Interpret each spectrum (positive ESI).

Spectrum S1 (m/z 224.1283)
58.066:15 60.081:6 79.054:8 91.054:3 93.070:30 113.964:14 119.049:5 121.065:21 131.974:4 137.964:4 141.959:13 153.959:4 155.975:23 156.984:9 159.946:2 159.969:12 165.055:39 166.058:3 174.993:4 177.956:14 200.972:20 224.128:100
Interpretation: Composition C12H18NO3+; not identified further. Eluted at 7 s.
Peaks: m/z 58.066 C3H8N+ | m/z 60.081 C3H10N+ | m/z 79.054 C6H7+ | m/z 91.054 C7H7+ | m/z 93.070 C7H9+ | m/z 119.049 C8H7O+ | m/z 121.065 C8H9O+ | m/z 165.055 C9H9O3+ loss of C3H9N | m/z 224.128 precursor

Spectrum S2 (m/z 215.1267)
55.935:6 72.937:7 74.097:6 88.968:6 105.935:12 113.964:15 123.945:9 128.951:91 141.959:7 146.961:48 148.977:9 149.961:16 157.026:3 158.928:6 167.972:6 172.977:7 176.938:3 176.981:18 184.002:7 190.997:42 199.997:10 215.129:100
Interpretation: No annotation. Eluted at 18 s.

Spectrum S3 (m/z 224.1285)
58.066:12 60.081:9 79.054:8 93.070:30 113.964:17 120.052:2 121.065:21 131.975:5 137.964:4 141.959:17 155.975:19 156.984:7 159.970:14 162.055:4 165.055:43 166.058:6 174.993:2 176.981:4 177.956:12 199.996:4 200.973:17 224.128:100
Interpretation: Composition C12H18NO3+; not identified further. Eluted at 30 s.
Peaks: m/z 58.066 C3H8N+ | m/z 60.081 C3H10N+ | m/z 79.054 C6H7+ | m/z 93.070 C7H9+ | m/z 121.065 C8H9O+ | m/z 162.055 C9H8NO2+ loss of C3H10O | m/z 165.055 C9H9O3+ loss of C3H9N | m/z 224.128 precursor

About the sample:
Mass spectrometer: Q Exactive
Run type: blank
Method: C18 UHPLC, Q Exactive, positive mode
Dataset: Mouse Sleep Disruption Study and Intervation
Tags: Sleep Disruption
